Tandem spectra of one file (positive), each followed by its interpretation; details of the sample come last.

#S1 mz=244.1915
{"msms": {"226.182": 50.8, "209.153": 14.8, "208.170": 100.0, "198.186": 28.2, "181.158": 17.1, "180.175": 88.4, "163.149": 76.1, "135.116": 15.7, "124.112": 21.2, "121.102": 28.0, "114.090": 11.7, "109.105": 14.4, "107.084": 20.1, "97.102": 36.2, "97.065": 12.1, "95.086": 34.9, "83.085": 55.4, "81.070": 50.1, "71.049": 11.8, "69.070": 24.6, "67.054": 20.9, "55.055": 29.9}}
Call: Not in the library, but it fragments like Brassylic acid (O=C(O)CCCCCCCCCCCC(=O)O) offset by -0.9840 = +HN -O. Likely C13H25NO3, observed as [M+H]+. Reads as O replaced by NH (such as acid to amide). The formula is firmer than the structure. tR 13.2 min.

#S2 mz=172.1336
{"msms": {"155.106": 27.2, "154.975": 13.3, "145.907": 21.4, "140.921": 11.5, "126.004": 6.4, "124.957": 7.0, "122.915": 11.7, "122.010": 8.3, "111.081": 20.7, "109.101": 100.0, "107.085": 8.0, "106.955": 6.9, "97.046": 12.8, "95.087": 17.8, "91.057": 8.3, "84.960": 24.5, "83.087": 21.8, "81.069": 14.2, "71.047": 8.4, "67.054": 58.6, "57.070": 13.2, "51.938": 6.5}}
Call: Fragment formulas: 155.106 C9H15O2+, 109.101 C8H13+, 67.054 C5H7+. Ion formula C9H18NO2+; adduct and structure open. tR 8.5 min.

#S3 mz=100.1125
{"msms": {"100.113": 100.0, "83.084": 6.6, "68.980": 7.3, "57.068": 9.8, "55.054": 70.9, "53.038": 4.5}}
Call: Ion formula C6H14N+; adduct and structure open. Class: Organonitrogen compounds. tR 11.1 min.

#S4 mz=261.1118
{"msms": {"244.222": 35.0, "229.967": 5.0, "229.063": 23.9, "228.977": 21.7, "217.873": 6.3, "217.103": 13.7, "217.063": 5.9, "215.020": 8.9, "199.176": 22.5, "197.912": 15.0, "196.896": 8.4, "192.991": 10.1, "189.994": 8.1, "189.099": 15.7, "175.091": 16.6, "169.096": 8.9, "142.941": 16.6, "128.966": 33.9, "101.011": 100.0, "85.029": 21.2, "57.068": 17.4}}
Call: Not annotated. tR 12.7 min.

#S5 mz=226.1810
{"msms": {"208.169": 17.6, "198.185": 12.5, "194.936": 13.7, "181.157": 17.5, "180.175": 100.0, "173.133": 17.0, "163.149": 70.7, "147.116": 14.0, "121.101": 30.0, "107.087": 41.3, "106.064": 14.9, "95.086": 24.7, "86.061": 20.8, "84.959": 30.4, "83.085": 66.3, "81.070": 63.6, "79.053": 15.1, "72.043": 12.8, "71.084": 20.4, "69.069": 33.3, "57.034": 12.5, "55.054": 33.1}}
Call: Fragments: 180.175 C12H22N+, 163.149 C12H19+, 83.085 C6H11+, 81.070 C6H9+. Ion formula C13H24NO2+; adduct and structure open. tR 13.2 min.

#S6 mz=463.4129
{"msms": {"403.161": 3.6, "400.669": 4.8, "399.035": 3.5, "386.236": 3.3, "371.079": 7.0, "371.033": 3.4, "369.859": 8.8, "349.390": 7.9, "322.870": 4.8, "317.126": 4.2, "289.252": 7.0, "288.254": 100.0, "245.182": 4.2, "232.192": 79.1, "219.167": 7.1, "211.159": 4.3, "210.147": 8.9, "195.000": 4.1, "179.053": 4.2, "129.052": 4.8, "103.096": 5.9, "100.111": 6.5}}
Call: Unassigned. tR 11.7 min.

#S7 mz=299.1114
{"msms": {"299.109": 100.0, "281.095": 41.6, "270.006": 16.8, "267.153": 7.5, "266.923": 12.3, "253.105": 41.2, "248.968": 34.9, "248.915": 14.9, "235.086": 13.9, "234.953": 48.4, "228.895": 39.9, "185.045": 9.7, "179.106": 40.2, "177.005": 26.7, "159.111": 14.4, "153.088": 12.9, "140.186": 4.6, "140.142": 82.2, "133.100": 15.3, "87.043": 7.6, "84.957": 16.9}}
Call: No confident match or formula. tR 11.7 min.

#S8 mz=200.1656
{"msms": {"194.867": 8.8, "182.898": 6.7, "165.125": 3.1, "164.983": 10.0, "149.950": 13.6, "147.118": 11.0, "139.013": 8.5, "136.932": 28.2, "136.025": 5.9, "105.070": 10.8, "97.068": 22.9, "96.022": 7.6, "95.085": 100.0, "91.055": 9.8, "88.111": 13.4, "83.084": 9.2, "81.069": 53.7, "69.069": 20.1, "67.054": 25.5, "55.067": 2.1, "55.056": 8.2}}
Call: Ion formula C11H22NO2+; adduct and structure open. tR 11.4 min.

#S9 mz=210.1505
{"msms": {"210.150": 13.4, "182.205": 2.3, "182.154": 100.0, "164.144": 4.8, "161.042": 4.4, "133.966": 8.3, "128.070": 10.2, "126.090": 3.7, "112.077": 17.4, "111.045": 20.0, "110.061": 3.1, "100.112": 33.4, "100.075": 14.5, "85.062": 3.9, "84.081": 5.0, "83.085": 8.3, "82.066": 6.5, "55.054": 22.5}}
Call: Peaks explained: 182.154 C11H20NO+, 100.112 C6H14N+. Ion formula C12H20NO2+; adduct and structure open. tR 11.1 min.

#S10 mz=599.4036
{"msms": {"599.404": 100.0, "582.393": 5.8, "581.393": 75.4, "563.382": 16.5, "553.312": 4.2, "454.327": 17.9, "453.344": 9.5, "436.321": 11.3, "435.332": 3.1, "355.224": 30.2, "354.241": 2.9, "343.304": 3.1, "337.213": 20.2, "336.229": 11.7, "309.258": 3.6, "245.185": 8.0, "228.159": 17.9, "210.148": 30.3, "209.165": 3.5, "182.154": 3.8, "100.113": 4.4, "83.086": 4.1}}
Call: Main product ions: 581.393 C30H53N4O7+, 355.224 C18H31N2O5+, 210.148 C12H20NO2+. C30H55N4O8+; most likely C30H54N4O8 as [M+H]+. No structure assigned. tR 10.5 min.
Possible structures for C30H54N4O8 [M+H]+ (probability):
O=C(O)CCCCC(=O)NCCCCCCNC(=O)CCCCC(=O)NCCCCCCNC(=O)CCCCC(=O)O (in silico) 0.13
O=C(O)CCCCCNC(=O)CCCCCNC(=O)CCCCCNC(=O)CCCCCNC(=O)CCCCC(=O)O 0.05
O=C(O)CCCCCNC(=O)CCCCCNC(=O)CCCCC(=O)NCCCCCC(=O)NCCCCCC(=O)O 0.03
none of these 0.79

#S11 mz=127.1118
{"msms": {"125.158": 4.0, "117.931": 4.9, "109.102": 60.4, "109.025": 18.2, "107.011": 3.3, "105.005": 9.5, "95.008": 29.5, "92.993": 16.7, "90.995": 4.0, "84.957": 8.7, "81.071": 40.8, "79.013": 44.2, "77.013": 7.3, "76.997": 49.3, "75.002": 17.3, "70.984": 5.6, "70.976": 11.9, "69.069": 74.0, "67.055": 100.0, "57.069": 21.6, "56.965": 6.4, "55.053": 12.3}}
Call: Ion formula C8H15O+; adduct and structure open. This ion alone may not settle the call. tR 9.5 min.

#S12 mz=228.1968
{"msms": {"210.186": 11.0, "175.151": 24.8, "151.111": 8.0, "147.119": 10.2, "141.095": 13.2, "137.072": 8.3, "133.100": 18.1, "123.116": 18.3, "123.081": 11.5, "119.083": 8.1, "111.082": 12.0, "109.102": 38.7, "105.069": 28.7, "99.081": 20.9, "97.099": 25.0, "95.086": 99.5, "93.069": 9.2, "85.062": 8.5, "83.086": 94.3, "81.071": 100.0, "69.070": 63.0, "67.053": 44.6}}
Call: Peaks explained: 109.102 C8H13+, 105.069 C8H9+, 95.086 C7H11+, 83.086 C6H11+, 81.071 C6H9+, 69.070 C5H9+. Ion formula C13H26NO2+; adduct and structure open. tR 13.2 min.

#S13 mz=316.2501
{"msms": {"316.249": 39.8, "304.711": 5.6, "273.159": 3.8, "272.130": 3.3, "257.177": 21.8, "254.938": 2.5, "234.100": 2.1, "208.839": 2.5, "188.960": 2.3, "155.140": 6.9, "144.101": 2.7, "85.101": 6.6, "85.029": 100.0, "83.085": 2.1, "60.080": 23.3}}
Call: Fragment formulas: 85.101 C6H13+, 85.029 C4H5O2+, 60.080 C3H10N+. Lipid: CAR 10:0 (C17H33NO4, [M+H]+). tR 12.9 min.

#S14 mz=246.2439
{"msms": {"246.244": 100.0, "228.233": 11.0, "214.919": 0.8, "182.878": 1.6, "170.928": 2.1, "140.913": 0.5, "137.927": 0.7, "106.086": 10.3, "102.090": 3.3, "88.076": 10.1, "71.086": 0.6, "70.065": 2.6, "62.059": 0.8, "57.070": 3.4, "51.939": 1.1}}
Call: Fragments: 228.233 C14H30NO+, 71.086 C5H11+, 57.070 C4H9+. Ion formula C14H32NO2+; adduct and structure open. tR 12.1 min.

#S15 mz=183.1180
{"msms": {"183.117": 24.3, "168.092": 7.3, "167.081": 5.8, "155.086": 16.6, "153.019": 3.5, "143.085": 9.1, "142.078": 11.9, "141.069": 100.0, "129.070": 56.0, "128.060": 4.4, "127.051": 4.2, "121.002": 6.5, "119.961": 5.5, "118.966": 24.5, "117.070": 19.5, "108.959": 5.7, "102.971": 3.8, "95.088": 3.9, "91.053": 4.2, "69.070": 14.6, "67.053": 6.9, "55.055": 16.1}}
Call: Ion formula C14H15+; adduct and structure open. tR 12.7 min.

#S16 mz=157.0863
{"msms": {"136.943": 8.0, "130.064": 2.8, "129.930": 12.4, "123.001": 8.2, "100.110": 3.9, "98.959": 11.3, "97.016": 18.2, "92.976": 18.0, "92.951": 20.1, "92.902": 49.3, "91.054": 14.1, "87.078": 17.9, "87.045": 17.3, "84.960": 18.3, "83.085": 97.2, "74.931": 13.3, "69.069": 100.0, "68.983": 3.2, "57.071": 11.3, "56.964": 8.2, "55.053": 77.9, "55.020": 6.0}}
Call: Ion formula C8H13O3+; adduct and structure open. tR 9.1 min.

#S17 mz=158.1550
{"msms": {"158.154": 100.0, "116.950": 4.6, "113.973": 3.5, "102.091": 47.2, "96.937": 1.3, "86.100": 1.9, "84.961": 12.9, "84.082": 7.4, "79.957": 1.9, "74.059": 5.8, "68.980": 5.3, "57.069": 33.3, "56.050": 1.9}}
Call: C9H20NO+; most likely C9H19NO as [M+H]+. No structure assigned. tR 13.0 min.

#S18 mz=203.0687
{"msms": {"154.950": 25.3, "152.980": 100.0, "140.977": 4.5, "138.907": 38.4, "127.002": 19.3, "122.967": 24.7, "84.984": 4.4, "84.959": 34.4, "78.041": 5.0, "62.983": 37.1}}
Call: Not annotated. tR 10.7 min.

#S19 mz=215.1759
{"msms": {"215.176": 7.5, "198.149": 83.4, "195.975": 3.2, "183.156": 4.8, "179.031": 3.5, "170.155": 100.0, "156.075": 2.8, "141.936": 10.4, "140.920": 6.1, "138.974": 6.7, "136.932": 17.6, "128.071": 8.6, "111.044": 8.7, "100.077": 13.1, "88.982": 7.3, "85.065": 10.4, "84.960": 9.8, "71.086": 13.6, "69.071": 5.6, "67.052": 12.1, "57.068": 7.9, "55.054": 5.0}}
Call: C11H23N2O2+; most likely C11H22N2O2 as [M+H]+. No structure assigned. tR 9.5 min.
Possible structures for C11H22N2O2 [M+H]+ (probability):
N'-pentylhexanediamide, CCCCCNC(=O)CCCCC(N)=O 0.38
CCC(C)CNC(=O)CCCCC(N)=O (in silico) 0.07
N'-(3-methylbutyl)hexanediamide, CC(C)CCNC(=O)CCCCC(N)=O 0.04
none of these 0.51

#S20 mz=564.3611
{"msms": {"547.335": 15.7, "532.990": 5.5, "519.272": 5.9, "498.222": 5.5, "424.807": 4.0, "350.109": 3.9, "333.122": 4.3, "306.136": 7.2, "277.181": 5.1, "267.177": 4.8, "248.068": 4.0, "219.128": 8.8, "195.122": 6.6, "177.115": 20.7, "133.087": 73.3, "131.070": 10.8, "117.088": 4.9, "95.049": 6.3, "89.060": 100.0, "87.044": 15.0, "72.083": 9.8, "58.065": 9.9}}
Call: Fragments: 547.335 C24H51O13+, 195.122 C8H19O5+, 133.087 C6H13O3+, 131.070 C6H11O3+, 89.060 C4H9O2+, 87.044 C4H7O2+. Ion formula C24H54NO13+; adduct and structure open. tR 9.1 min.

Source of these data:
Source: Mus musculus
Mass spectrometer: 6545 Q-TOF LC/MS
Study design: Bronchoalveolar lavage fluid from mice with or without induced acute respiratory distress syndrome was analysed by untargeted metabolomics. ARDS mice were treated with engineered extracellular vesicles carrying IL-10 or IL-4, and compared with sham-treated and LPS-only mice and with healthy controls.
Treatment: sham
Material: bronchoalveolar lavage fluid
Extract: chloroform-methanol-water (1:3:1)
Health: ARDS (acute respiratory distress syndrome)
Latitude and longitude as deposited: 40.00 N, 83.02 W
Dataset: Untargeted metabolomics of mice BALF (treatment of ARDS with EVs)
Tags: BALF, Mouse, ARDS, Lung inflammation, Extracellular vesicles
Accession: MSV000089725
